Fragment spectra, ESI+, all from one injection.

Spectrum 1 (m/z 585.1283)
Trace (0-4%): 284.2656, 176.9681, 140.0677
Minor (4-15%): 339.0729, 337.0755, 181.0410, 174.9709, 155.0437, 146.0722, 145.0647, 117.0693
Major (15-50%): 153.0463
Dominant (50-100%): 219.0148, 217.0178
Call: Unknown. RT = 399 s

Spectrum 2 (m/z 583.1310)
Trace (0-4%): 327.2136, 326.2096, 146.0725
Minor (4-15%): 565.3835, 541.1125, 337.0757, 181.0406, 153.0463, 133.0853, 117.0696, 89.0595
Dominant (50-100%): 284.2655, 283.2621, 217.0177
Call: No annotation. RT = 399 s

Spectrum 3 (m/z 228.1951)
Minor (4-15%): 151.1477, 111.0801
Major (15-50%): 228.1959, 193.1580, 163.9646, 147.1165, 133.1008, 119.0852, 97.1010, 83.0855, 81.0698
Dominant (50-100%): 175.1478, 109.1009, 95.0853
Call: Ion formula C13H26NO2+; adduct and structure open. Class: Fatty Acyls. Estimated probability 1.00. RT = 403 s.
Fragment ions: 81.0698 C6H9+ (loss of C7H17NO2); 83.0855 C6H11+ (loss of C7H15NO2); 95.0853 C7H11+ (loss of C6H15NO2); 97.1010 C7H13+ (loss of C6H13NO2); 109.1009 C8H13+ (loss of C5H13NO2); 111.0801 C7H11O+ (loss of C6H15NO); 119.0852 C9H11+ (loss of C4H15NO2); 133.1008 C10H13+ (loss of C3H13NO2); 147.1165 C11H15+ (loss of C2H11NO2); 151.1477 C11H19+ (loss of C2H7NO2); 175.1478 C13H19+ (loss of 2 H2O + NH3); 193.1580 C13H21O+ (loss of H2O + NH3); 228.1959 precursor

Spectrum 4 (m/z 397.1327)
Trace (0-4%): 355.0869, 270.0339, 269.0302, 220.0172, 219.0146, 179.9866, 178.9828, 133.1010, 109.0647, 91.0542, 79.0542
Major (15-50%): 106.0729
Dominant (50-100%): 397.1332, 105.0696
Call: Unassigned. RT = 412 s

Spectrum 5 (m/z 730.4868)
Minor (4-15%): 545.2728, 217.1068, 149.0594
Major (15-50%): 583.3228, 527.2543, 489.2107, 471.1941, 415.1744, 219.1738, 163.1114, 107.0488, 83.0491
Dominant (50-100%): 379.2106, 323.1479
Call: C42H68NO9+; most likely C42H64O9 as [M+NH4]+. No structure assigned. Class: Benzene and substituted derivatives. Estimated probability 0.91. RT = 414 s.
Fragment ions: 83.0491 C5H7O+; 107.0488 C7H7O+; 149.0594 C9H9O2+; 163.1114 C11H15O+; 217.1068 C10H17O5+; 219.1738 C15H23O+; 323.1479 C17H23O6+; 379.2106 C21H31O6+; 415.1744 C23H27O7+; 489.2107 C26H33O9+; 545.2728 C30H41O9+ (loss of C12H27N)
Candidates for C42H64O9 [M+NH4]+, with the chance of each: CCC(=O)OCC(CO)(COC(=O)CCc1cc(C(C)(C)C)c(O)c(C(C)(C)C)c1)COC(=O)CCc1cc(C(C)(C)C)c(O)c(C(C)(C)C)c1 (in silico): 0.12; CC(C)(C)c1cc(CCC(=O)OCC(CO)(COCC2CO2)COC(=O)CCc2cc(C(C)(C)C)c(O)c(C(C)(C)C)c2)cc(C(C)(C)C)c1O (in silico): 0.08; not listed: 0.80

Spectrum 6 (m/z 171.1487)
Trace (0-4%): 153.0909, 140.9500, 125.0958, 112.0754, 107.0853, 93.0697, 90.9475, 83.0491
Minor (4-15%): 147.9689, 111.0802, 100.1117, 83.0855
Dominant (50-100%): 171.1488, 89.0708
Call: C9H19N2O+; most likely C9H18N2O as [M+H]+. No structure assigned. Estimated probability 0.96. RT = 415 s.
Fragment ions: 83.0855 C6H11+ (loss of C3H8N2O); 89.0708 C3H9N2O+ (loss of C6H10); 100.1117 C6H14N+ (loss of C3H5NO); 111.0802 C7H11O+ (loss of C2H8N2); 171.1488 precursor
Candidates for C9H18N2O [M+H]+, with the chance of each: 1-Cyclohexyl-3-ethylurea, CCNC(=O)NC1CCCCC1: 0.23; 2-amino-N-cyclohexylpropanamide, CC(N)C(=O)NC1CCCCC1: 0.07; not listed: 0.70

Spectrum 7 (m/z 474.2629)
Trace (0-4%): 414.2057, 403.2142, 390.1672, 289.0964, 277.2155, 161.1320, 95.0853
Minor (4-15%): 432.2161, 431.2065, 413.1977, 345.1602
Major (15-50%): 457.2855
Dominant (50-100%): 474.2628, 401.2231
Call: Unassigned. RT = 420 s

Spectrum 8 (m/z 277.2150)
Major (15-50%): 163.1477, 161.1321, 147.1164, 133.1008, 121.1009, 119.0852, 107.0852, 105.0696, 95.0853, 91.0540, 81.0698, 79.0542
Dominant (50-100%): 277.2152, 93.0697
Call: Ion formula C18H29O2+; adduct and structure open. Estimated probability 1.00. RT = 422 s.
Fragment ions: 79.0542 C6H7+ (loss of C12H22O2); 81.0698 C6H9+ (loss of C12H20O2); 91.0540 C7H7+ (loss of C11H22O2); 93.0697 C7H9+ (loss of C11H20O2); 95.0853 C7H11+ (loss of C11H18O2); 105.0696 C8H9+ (loss of C10H20O2); 107.0852 C8H11+ (loss of C10H18O2); 119.0852 C9H11+ (loss of C9H18O2); 121.1009 C9H13+ (loss of C9H16O2); 133.1008 C10H13+ (loss of C8H16O2); 147.1164 C11H15+ (loss of C7H14O2); 161.1321 C12H17+ (loss of C6H12O2); 163.1477 C12H19+ (loss of C6H10O2); 277.2152 precursor

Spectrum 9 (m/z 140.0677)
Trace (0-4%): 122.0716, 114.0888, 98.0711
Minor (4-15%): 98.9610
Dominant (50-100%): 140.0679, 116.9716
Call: Unknown. RT = 431 s

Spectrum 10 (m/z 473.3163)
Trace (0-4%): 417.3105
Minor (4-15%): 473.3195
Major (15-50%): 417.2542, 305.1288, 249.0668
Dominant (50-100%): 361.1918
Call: C29H46O3P+; most likely C29H45O3P as [M+H]+. No structure assigned. Class: Benzene and substituted derivatives. Estimated probability 0.92. RT = 441 s.
Fragment ions: 249.0668 C13H14O3P+; 305.1288 C17H22O3P+ (loss of C12H24); 361.1918 C21H30O3P+ (loss of C8H16); 417.2542 C25H38O3P+ (loss of C4H8); 473.3195 precursor
Candidates for C29H45O3P [M+H]+, with the chance of each: CC(C)(C)c1ccc(OP(C)(=O)Oc2ccc(C(C)(C)C)cc2C(C)(C)C)c(C(C)(C)C)c1: 0.25; bis(2,4-ditert-butylphenyl) methyl phosphite, COP(Oc1ccc(C(C)(C)C)cc1C(C)(C)C)Oc1ccc(C(C)(C)C)cc1C(C)(C)C: 0.14; Cc1cc(C(C)(C)C)c(OP(O)Oc2ccc(C(C)(C)C)cc2C(C)(C)C)c(C(C)(C)C)c1: 0.11; not listed: 0.50

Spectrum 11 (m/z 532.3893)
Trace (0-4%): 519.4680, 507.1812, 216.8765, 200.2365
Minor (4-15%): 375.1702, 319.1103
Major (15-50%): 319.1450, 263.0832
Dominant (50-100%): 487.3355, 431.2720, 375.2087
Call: Ion formula C32H55NO3P+; adduct and structure open. Class: Benzene and substituted derivatives. Estimated probability 0.98. RT = 449 s.
Fragment ions: 263.0832 C14H16O3P+; 319.1450 C18H24O3P+; 375.2087 C22H32O3P+ (loss of C10H23N); 431.2720 C26H40O3P+ (loss of C6H15N)

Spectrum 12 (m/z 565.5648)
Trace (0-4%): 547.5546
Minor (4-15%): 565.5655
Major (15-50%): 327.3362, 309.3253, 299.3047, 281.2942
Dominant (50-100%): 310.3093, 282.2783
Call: Ion formula C36H73N2O2+; adduct and structure open. Class: Fatty Acyls. Estimated probability 1.00. RT = 485 s.
Fragment ions: 281.2942 C18H37N2+; 282.2783 C18H36NO+; 299.3047 C18H39N2O+; 309.3253 C20H41N2+; 310.3093 C20H40NO+; 327.3362 C20H43N2O+; 565.5655 precursor

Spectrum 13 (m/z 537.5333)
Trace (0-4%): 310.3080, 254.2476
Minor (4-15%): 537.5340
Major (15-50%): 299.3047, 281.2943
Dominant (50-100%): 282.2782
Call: Ion formula C34H69N2O2+; adduct and structure open. Class: Fatty Acyls. Estimated probability 1.00. RT = 557 s.
Fragment ions: 281.2943 C18H37N2+; 282.2782 C18H36NO+; 299.3047 C18H39N2O+; 537.5340 precursor

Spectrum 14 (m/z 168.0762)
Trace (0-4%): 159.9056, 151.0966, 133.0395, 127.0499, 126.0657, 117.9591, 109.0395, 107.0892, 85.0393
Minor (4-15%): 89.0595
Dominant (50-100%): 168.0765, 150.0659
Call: C7H10N3O2+; most likely C7H9N3O2 as [M+H]+. No structure assigned. Estimated probability 0.93. RT = 581 s.
Fragment ions: 150.0659 C7H8N3O+ (loss of H2O); 168.0765 precursor
Candidates for C7H9N3O2 [M+H]+, with the chance of each: N-(6-methoxypyrimidin-4-yl)acetamide, COc1cc(NC(C)=O)ncn1: 0.06; CC(=O)c1c(N)nc(C)[nH]c1=O (in silico): 0.04; N-(2-methyl-6-oxo-1H-pyrimidin-4-yl)acetamide, CC(=O)Nc1cc(=O)[nH]c(C)n1 (in silico): 0.03; not listed: 0.87

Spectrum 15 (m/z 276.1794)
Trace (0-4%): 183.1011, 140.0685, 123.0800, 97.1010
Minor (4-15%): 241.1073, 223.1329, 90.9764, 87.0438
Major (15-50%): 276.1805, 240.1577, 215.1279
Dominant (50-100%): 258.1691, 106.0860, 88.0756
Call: C13H26NO5+; most likely C13H25NO5 as [M+H]+. No structure assigned. Estimated probability 0.98. RT = 583 s.
Fragment ions: 87.0438 C4H7O2+ (loss of C9H19NO3); 88.0756 C4H10NO+ (loss of C9H16O4); 106.0860 C4H12NO2+ (loss of C9H14O3); 215.1279 C11H19O4+ (loss of C2H7NO); 223.1329 C13H19O3+ (loss of 2 H2O + NH3); 240.1577 C13H22NO3+ (loss of 2 H2O); 258.1691 C13H24NO4+ (loss of H2O); 276.1805 precursor
Candidates for C13H25NO5 [M+H]+, with the chance of each: O=C(O)CCCCCCCC(=O)OCCNCCO (in silico): 0.19; O=C(O)CCCCCCCC(=O)N(CCO)CCO (in silico): 0.05; not listed: 0.76

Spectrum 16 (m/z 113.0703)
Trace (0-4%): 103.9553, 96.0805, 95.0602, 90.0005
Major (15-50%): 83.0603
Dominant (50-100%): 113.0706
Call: Ion formula C5H9N2O+; adduct and structure open. Estimated probability 1.00. RT = 583 s.
Fragment ions: 83.0603 C4H7N2+ (loss of CH2O); 113.0706 precursor
Candidates for C5H8N2O [M+H]+, with the chance of each: 2H-pyrimidin-1-ylmethanol, OCN1C=CC=NC1: 0.18; N#CCCN1COC1 (in silico): 0.03; not listed: 0.79

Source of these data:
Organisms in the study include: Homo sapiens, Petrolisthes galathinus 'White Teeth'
MS platform: Q Exactive
This injection: method: C18 reverse phase, ESI positive, Q Exactive; extract: methanol-water (1:1)
Project: phase2 1000 teeth
